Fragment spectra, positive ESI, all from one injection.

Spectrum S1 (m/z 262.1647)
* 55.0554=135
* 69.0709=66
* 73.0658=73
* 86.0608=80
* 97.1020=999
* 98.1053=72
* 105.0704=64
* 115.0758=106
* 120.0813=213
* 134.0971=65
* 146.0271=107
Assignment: Ion formula C12H24NO5+; adduct and structure open. Retention 580 s.
Annotated peaks: m/z 55.0554 C4H7+ | m/z 69.0709 C5H9+ | m/z 73.0658 C4H9O+ | m/z 97.1020 C7H13+ | m/z 105.0704 C8H9+ | m/z 115.0758 C6H11O2+

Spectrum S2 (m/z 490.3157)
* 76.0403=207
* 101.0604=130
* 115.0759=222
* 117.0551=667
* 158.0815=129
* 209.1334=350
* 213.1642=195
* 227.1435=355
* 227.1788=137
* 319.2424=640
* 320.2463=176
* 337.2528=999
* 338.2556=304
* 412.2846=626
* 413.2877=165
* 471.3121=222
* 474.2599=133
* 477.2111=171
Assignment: Ion formula C28H44NO6+; adduct and structure open. Likely class: Steroids and steroid derivatives. Retention 583 s.
Annotated peaks: m/z 76.0403 C2H6NO2+ | m/z 101.0604 C5H9O2+ | m/z 115.0759 C6H11O2+ | m/z 117.0551 C5H9O3+ | m/z 158.0815 C7H12NO3+ | m/z 209.1334 C16H17+ | m/z 213.1642 C16H21+ | m/z 227.1435 C16H19O+ | m/z 227.1788 C17H23+ | m/z 337.2528 C24H33O+ | m/z 412.2846 C26H38NO3+

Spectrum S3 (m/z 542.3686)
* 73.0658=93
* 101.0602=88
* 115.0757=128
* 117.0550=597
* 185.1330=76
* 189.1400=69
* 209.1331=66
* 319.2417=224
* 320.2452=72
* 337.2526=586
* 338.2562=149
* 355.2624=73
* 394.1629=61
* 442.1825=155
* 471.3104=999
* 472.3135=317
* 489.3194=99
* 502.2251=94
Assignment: Ion C29H52NO8+, likely [M+NH4]+ of C29H48O8; structure open. Retention 583 s.
Annotated peaks: m/z 73.0658 C4H9O+ | m/z 101.0602 C5H9O2+ | m/z 115.0757 C6H11O2+ | m/z 117.0550 C5H9O3+ | m/z 185.1330 C14H17+ | m/z 209.1331 C16H17+ | m/z 471.3104 C29H43O5+

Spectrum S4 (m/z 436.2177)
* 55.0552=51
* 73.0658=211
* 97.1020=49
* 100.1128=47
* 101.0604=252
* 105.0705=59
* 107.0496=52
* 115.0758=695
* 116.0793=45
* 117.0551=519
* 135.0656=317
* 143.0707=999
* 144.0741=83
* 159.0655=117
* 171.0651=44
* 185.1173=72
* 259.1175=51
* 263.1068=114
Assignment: Ion C19H34NO10+, likely [M+NH4]+ of C19H30O10; structure open. Retention 584 s.
Annotated peaks: m/z 55.0552 C4H7+ | m/z 73.0658 C4H9O+ | m/z 97.1020 C7H13+ | m/z 101.0604 C5H9O2+ | m/z 105.0705 C8H9+ | m/z 107.0496 C7H7O+ | m/z 115.0758 C6H11O2+ | m/z 117.0551 C5H9O3+ | m/z 135.0656 C5H11O4+ | m/z 159.0655 C7H11O4+ | m/z 171.0651 C8H11O4+ | m/z 185.1173 C10H17O3+ | m/z 259.1175 C12H19O6+

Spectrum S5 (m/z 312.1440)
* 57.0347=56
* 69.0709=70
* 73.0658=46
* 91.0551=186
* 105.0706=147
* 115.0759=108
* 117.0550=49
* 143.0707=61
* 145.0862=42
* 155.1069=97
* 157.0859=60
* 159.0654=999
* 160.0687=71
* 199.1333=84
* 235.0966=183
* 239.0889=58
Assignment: Ion formula C15H22NO6+; adduct and structure open. Retention 585 s.
Annotated peaks: m/z 57.0347 C3H5O+ | m/z 69.0709 C5H9+ | m/z 73.0658 C4H9O+ | m/z 91.0551 C7H7+ | m/z 105.0706 C8H9+ | m/z 115.0759 C6H11O2+ | m/z 117.0550 C5H9O3+ | m/z 145.0862 C7H13O3+ | m/z 155.1069 C9H15O2+ | m/z 157.0859 C8H13O3+ | m/z 159.0654 C7H11O4+ | m/z 199.1333 C11H19O3+ | m/z 235.0966 C13H15O4+

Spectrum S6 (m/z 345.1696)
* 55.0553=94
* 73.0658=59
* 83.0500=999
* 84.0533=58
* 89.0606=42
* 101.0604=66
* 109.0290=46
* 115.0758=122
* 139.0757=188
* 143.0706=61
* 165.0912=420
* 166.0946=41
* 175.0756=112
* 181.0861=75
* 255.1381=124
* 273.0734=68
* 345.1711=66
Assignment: Ion formula C20H25O5+; adduct and structure open. Retention 585 s.
Annotated peaks: m/z 55.0553 C4H7+ | m/z 73.0658 C4H9O+ | m/z 83.0500 C5H7O+ | m/z 101.0604 C5H9O2+ | m/z 109.0290 C6H5O2+ | m/z 115.0758 C6H11O2+ | m/z 139.0757 C8H11O2+ | m/z 165.0912 C10H13O2+ | m/z 175.0756 C11H11O2+ | m/z 181.0861 C10H13O3+ | m/z 255.1381 C17H19O2+ | m/z 345.1711 C20H25O5+ precursor

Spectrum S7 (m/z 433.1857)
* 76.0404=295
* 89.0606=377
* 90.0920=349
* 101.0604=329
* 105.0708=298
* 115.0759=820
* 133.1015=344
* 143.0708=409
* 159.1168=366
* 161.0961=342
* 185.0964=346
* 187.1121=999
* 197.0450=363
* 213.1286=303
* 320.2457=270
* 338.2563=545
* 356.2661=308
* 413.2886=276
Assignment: Ion C23H29O8+, likely [M+H]+ of C23H28O8; structure open. Retention 586 s.
Annotated peaks: m/z 89.0606 C4H9O2+ | m/z 101.0604 C5H9O2+ | m/z 105.0708 C8H9+ | m/z 115.0759 C6H11O2+ | m/z 133.1015 C10H13+ | m/z 159.1168 C12H15+ | m/z 161.0961 C11H13O+ | m/z 185.0964 C13H13O+ | m/z 187.1121 C13H15O+ | m/z 197.0450 C9H9O5+ | m/z 213.1286 C15H17O+

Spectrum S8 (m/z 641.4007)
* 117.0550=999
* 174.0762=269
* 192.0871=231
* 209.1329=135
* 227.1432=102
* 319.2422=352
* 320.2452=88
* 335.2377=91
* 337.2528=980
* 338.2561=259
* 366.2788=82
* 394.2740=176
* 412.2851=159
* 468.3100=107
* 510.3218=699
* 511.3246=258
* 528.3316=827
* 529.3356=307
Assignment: Ion C33H57N2O10+, likely [M+NH4]+ of C33H53NO10; structure open. Retention 587 s.
Annotated peaks: m/z 117.0550 C5H9O3+ | m/z 174.0762 C7H12NO4+ | m/z 192.0871 C7H14NO5+ | m/z 209.1329 C16H17+ | m/z 227.1432 C16H19O+ | m/z 319.2422 C24H31+ | m/z 335.2377 C24H31O+ | m/z 337.2528 C24H33O+ | m/z 394.2740 C23H38O5+• | m/z 412.2851 C23H40O6+• | m/z 468.3100 C26H44O7+• | m/z 510.3218 C31H44NO5+

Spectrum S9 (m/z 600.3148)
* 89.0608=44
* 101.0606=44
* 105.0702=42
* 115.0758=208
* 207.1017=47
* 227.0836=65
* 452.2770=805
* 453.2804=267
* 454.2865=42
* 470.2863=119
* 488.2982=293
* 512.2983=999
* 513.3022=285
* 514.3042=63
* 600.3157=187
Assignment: Unknown. Retention 594 s.

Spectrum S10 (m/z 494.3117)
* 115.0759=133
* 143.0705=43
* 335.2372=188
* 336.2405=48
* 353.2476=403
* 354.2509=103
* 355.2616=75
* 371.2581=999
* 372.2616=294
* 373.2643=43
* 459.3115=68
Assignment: No confident match or formula. Retention 602 s.

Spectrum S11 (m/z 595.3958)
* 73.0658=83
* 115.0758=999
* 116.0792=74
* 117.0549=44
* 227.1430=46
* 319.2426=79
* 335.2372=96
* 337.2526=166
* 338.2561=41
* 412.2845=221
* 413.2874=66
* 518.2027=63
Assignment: No annotation. Retention 607 s.

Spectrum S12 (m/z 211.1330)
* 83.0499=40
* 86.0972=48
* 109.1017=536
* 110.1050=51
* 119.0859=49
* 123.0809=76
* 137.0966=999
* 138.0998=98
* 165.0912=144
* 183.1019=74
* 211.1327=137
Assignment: Ion C12H19O3+, likely [M+H]+ of C12H18O3; structure open. Retention 608 s.
Annotated peaks: m/z 83.0499 C5H7O+ | m/z 109.1017 C8H13+ | m/z 119.0859 C9H11+ | m/z 123.0809 C8H11O+ | m/z 137.0966 C9H13O+ | m/z 165.0912 C10H13O2+ | m/z 183.1019 C10H15O3+ | m/z 211.1327 C12H19O3+ precursor

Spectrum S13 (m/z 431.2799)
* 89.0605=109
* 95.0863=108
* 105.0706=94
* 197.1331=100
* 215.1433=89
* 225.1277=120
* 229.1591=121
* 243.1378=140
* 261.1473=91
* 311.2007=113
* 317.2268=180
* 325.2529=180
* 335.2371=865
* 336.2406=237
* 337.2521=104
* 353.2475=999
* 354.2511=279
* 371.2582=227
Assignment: Tentative composition C26H39O5+. Retention 609 s.
Annotated peaks: m/z 95.0863 C7H11+ | m/z 105.0706 C8H9+ | m/z 197.1331 C15H17+ | m/z 215.1433 C15H19O+ | m/z 225.1277 C16H17O+ | m/z 229.1591 C16H21O+ | m/z 243.1378 C16H19O2+ | m/z 311.2007 C21H27O2+ | m/z 317.2268 C24H29+ | m/z 325.2529 C23H33O+ | m/z 335.2371 C24H31O+ | m/z 337.2521 C24H33O+ | m/z 353.2475 C24H33O2+ | m/z 371.2582 C24H35O3+

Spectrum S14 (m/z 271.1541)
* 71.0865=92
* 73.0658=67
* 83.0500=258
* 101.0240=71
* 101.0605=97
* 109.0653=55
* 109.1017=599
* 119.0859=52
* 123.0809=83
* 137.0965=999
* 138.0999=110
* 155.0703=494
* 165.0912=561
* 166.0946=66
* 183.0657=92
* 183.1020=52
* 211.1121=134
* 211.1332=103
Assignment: Ion C14H23O5+, likely [M+H]+ of C14H22O5; structure open. Retention 609 s.
Annotated peaks: m/z 71.0865 C5H11+ | m/z 73.0658 C4H9O+ | m/z 83.0500 C5H7O+ | m/z 101.0240 C4H5O3+ | m/z 101.0605 C5H9O2+ | m/z 109.0653 C7H9O+ | m/z 109.1017 C8H13+ | m/z 119.0859 C9H11+ | m/z 123.0809 C8H11O+ | m/z 137.0965 C9H13O+ | m/z 155.0703 C8H11O3+ | m/z 165.0912 C10H13O2+ | m/z 183.0657 C9H11O4+ | m/z 183.1020 C10H15O3+ | m/z 211.1332 C12H19O3+

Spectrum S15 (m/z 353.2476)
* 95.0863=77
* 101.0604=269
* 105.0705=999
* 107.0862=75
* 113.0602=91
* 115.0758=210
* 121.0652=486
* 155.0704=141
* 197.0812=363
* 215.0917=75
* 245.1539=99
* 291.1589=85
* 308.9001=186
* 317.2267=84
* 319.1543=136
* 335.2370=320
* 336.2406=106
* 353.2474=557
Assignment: Ion formula C24H33O2+; adduct and structure open. Possibly formed in the source. Retention 610 s.
Annotated peaks: m/z 95.0863 C7H11+ | m/z 101.0604 C5H9O2+ | m/z 105.0705 C8H9+ | m/z 107.0862 C8H11+ | m/z 113.0602 C6H9O2+ | m/z 115.0758 C6H11O2+ | m/z 121.0652 C8H9O+ | m/z 245.1539 C16H21O2+ | m/z 317.2267 C24H29+ | m/z 335.2370 C24H31O+ | m/z 353.2474 C24H33O2+ precursor

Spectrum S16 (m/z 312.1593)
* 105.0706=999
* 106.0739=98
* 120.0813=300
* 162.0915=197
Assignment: Ion C19H22NO3+, likely [M+H]+ of C19H21NO3; structure open. Likely class: Carboxylic acids and derivatives. Retention 611 s.
Annotated peaks: m/z 105.0706 C8H9+ | m/z 120.0813 C8H10N+ | m/z 162.0915 C10H12NO+
Possible structures for C19H21NO3 [M+H]+ (probability): 14% CC(=O)NC(Cc1ccccc1)C(=O)OCCc1ccccc1 (in silico) | 86% not listed

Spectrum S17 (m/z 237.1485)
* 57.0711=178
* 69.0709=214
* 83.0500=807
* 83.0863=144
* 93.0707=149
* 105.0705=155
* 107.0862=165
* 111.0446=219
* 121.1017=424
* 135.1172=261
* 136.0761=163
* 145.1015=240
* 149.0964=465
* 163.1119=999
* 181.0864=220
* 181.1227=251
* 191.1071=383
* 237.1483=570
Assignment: Ion formula C14H21O3+; adduct and structure open. Retention 612 s.
Annotated peaks: m/z 57.0711 C4H9+ | m/z 69.0709 C5H9+ | m/z 83.0500 C5H7O+ | m/z 83.0863 C6H11+ | m/z 93.0707 C7H9+ | m/z 105.0705 C8H9+ | m/z 107.0862 C8H11+ | m/z 111.0446 C6H7O2+ | m/z 121.1017 C9H13+ | m/z 135.1172 C10H15+ | m/z 145.1015 C11H13+ | m/z 149.0964 C10H13O+ | m/z 163.1119 C11H15O+ | m/z 181.0864 C10H13O3+ | m/z 181.1227 C11H17O2+ | m/z 191.1071 C12H15O2+ | m/z 237.1483 C14H21O3+ precursor

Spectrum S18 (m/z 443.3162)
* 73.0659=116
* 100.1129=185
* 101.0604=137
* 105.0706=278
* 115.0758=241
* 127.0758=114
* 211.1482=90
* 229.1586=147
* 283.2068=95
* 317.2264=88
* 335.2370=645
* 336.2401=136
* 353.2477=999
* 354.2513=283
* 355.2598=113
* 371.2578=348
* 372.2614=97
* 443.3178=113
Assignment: Ion formula C28H43O4+; adduct and structure open. Likely class: Steroids and steroid derivatives. Retention 612 s.
Annotated peaks: m/z 73.0659 C4H9O+ | m/z 101.0604 C5H9O2+ | m/z 105.0706 C8H9+ | m/z 115.0758 C6H11O2+ | m/z 127.0758 C7H11O2+ | m/z 211.1482 C16H19+ | m/z 229.1586 C16H21O+ | m/z 283.2068 C20H27O+ | m/z 353.2477 C24H33O2+ | m/z 371.2578 C24H35O3+ | m/z 443.3178 C28H43O4+ precursor

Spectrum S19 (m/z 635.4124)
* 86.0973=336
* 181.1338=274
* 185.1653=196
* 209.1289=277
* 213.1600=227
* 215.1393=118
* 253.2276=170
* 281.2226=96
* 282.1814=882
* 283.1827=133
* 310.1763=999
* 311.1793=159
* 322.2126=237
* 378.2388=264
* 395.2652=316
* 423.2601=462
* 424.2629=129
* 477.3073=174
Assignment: Ion C32H55N6O7+, likely [M+H]+ of C32H54N6O7; structure open. Retention 612 s.
Annotated peaks: m/z 86.0973 C5H12N+ | m/z 181.1338 C10H17N2O+ | m/z 185.1653 C10H21N2O+ | m/z 209.1289 C11H17N2O2+ | m/z 213.1600 C11H21N2O2+ | m/z 215.1393 C10H19N2O3+ | m/z 253.2276 C15H29N2O+ | m/z 281.2226 C16H29N2O2+ | m/z 282.1814 C14H24N3O3+ | m/z 310.1763 C15H24N3O4+ | m/z 322.2126 C17H28N3O3+

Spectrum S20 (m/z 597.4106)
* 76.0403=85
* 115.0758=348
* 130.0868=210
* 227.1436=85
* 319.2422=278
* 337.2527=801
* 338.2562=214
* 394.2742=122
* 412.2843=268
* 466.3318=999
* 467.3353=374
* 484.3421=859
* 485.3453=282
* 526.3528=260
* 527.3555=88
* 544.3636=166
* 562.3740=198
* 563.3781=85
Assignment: Ion C32H57N2O8+, likely [M+NH4]+ of C32H53NO8; structure open. Likely class: Steroids and steroid derivatives. Retention 613 s.
Annotated peaks: m/z 76.0403 C2H6NO2+ | m/z 115.0758 C6H11O2+ | m/z 130.0868 C6H12NO2+ | m/z 227.1436 C16H19O+ | m/z 319.2422 C24H31+ | m/z 394.2742 C23H38O5+• | m/z 412.2843 C23H40O6+• | m/z 466.3318 C30H44NO3+ | m/z 484.3421 C30H46NO4+ | m/z 526.3528 C32H48NO5+ | m/z 544.3636 C32H50NO6+ | m/z 562.3740 C32H52NO7+

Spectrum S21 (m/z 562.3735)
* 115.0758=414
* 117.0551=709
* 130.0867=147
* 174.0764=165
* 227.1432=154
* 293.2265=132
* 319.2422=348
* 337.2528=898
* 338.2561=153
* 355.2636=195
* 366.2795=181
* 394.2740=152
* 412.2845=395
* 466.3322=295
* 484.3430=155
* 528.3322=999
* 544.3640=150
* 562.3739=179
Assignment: Tentative composition C32H52NO7+. Retention 614 s.
Annotated peaks: m/z 115.0758 C6H11O2+ | m/z 117.0551 C5H9O3+ | m/z 130.0867 C6H12NO2+ | m/z 174.0764 C7H12NO4+ | m/z 227.1432 C16H19O+ | m/z 293.2265 C22H29+ | m/z 337.2528 C24H33O+ | m/z 355.2636 C24H35O2+ | m/z 366.2795 C25H36NO+ | m/z 394.2740 C23H38O5+• | m/z 412.2845 C26H38NO3+ | m/z 466.3322 C30H44NO3+ | m/z 484.3430 C30H46NO4+ | m/z 528.3322 C31H46NO6+ | m/z 544.3640 C32H50NO6+ | m/z 562.3739 C32H52NO7+ precursor

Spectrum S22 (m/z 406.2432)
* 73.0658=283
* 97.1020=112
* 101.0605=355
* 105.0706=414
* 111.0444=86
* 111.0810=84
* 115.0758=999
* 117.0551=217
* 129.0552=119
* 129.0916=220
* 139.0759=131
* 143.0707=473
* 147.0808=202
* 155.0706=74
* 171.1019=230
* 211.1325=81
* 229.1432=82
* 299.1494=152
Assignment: Ion C19H36NO8+, likely [M+NH4]+ of C19H32O8; structure open. Retention 614 s.
Annotated peaks: m/z 73.0658 C4H9O+ | m/z 97.1020 C7H13+ | m/z 101.0605 C5H9O2+ | m/z 105.0706 C8H9+ | m/z 111.0444 C6H7O2+ | m/z 111.0810 C7H11O+ | m/z 115.0758 C6H11O2+ | m/z 117.0551 C5H9O3+ | m/z 129.0552 C6H9O3+ | m/z 129.0916 C7H13O2+ | m/z 139.0759 C8H11O2+ | m/z 147.0808 C10H11O+ | m/z 155.0706 C8H11O3+ | m/z 171.1019 C9H15O3+ | m/z 211.1325 C12H19O3+ | m/z 229.1432 C12H21O4+

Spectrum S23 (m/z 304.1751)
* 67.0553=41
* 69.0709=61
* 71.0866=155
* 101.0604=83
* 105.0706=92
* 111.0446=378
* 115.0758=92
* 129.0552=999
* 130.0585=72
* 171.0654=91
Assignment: Ion C14H26NO6+, likely [M+NH4]+ of C14H22O6; structure open. Retention 616 s.
Annotated peaks: m/z 67.0553 C5H7+ | m/z 69.0709 C5H9+ | m/z 71.0866 C5H11+ | m/z 101.0604 C5H9O2+ | m/z 105.0706 C8H9+ | m/z 111.0446 C6H7O2+ | m/z 115.0758 C6H11O2+ | m/z 129.0552 C6H9O3+ | m/z 171.0654 C8H11O4+

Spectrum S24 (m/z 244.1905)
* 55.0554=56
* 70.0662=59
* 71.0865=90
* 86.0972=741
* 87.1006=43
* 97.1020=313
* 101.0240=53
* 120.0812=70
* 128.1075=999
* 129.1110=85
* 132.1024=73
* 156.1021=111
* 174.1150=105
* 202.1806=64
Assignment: Ion C13H26NO3+, likely [M+H]+ of C13H25NO3; structure open. Likely class: Carboxylic acids and derivatives. Retention 616 s.
Annotated peaks: m/z 55.0554 C4H7+ | m/z 70.0662 C4H8N+ | m/z 71.0865 C5H11+ | m/z 86.0972 C5H12N+ | m/z 97.1020 C7H13+ | m/z 101.0240 C4H5O3+ | m/z 120.0812 C8H10N+ | m/z 128.1075 C7H14NO+ | m/z 132.1024 C6H14NO2+ | m/z 156.1021 C8H14NO2+ | m/z 202.1806 C11H24NO2+

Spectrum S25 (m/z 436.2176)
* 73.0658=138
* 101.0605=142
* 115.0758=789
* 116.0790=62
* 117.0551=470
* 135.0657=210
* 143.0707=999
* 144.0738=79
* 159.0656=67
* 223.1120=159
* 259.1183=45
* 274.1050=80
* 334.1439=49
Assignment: Ion C19H34NO10+, likely [M+NH4]+ of C19H30O10; structure open. Retention 617 s.
Annotated peaks: m/z 73.0658 C4H9O+ | m/z 101.0605 C5H9O2+ | m/z 115.0758 C6H11O2+ | m/z 117.0551 C5H9O3+ | m/z 135.0657 C5H11O4+ | m/z 159.0656 C7H11O4+ | m/z 223.1120 C16H15O+ | m/z 259.1183 C12H19O6+

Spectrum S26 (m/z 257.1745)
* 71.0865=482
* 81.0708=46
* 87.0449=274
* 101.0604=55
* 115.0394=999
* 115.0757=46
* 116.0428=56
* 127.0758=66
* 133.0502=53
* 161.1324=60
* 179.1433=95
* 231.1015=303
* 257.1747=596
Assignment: Ion formula C14H25O4+; adduct and structure open. Retention 617 s.
Annotated peaks: m/z 71.0865 C5H11+ | m/z 81.0708 C6H9+ | m/z 87.0449 C4H7O2+ | m/z 101.0604 C5H9O2+ | m/z 115.0394 C5H7O3+ | m/z 115.0757 C6H11O2+ | m/z 127.0758 C7H11O2+ | m/z 133.0502 C5H9O4+ | m/z 161.1324 C12H17+ | m/z 179.1433 C12H19O+ | m/z 257.1747 C14H25O4+ precursor

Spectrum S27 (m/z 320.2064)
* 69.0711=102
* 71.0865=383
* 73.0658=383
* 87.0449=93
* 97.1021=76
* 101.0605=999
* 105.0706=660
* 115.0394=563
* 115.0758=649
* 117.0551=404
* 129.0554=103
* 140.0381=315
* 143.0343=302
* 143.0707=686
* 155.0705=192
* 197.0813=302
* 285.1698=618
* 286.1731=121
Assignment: Ion C15H30NO6+, likely [M+NH4]+ of C15H26O6; structure open. Retention 618 s.
Annotated peaks: m/z 69.0711 C5H9+ | m/z 71.0865 C5H11+ | m/z 73.0658 C4H9O+ | m/z 87.0449 C4H7O2+ | m/z 97.1021 C7H13+ | m/z 101.0605 C5H9O2+ | m/z 105.0706 C8H9+ | m/z 115.0394 C5H7O3+ | m/z 115.0758 C6H11O2+ | m/z 117.0551 C5H9O3+ | m/z 129.0554 C6H9O3+ | m/z 143.0343 C6H7O4+ | m/z 155.0705 C8H11O3+ | m/z 285.1698 C15H25O5+

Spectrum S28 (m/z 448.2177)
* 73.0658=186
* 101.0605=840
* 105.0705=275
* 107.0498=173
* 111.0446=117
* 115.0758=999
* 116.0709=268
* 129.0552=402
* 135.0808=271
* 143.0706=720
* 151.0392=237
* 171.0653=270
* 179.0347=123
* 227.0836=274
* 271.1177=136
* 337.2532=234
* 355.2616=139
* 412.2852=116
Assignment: Ion formula C20H34NO10+; adduct and structure open. Likely class: Carboxylic acids and derivatives. Retention 618 s.
Annotated peaks: m/z 73.0658 C4H9O+ | m/z 101.0605 C5H9O2+ | m/z 105.0705 C8H9+ | m/z 107.0498 C7H7O+ | m/z 111.0446 C6H7O2+ | m/z 115.0758 C6H11O2+ | m/z 129.0552 C6H9O3+ | m/z 135.0808 C9H11O+ | m/z 151.0392 C8H7O3+ | m/z 171.0653 C8H11O4+ | m/z 179.0347 C9H7O4+ | m/z 271.1177 C13H19O6+

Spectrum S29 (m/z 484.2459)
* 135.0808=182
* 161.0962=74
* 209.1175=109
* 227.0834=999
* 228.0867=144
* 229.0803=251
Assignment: Ion C25H39ClNO6+, likely [M+NH4]+ of C25H35ClO6; structure open. Likely class: Benzene and substituted derivatives. Retention 619 s.
Annotated peaks: m/z 135.0808 C9H11O+ | m/z 161.0962 C11H13O+ | m/z 209.1175 C12H17O3+ | m/z 227.0834 C12H16ClO2+ | m/z 229.0803 C15H14Cl+
Possible structures for C25H35ClO6 [M+NH4]+ (probability): 26% CC(C)(c1ccc(OCC(O)CCl)cc1)c1ccc(OCC(O)COCCCCO)cc1 | 13% COCC(C)OCC(O)COc1ccc(C(C)(C)c2ccc(OCC(O)CCl)cc2)cc1 (in silico) | 61% not listed

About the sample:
Sample origin: Fusarium fujikuroi
Mass spectrometer: Q Exactive
Run details: material: culture extract; treatment: conditioned medium of R. solanacearum ΔrmyA mutant (no ralsolamycin); medium: high-nitrogen ICI medium (60 mM NH4NO3)
Project: Fusarium
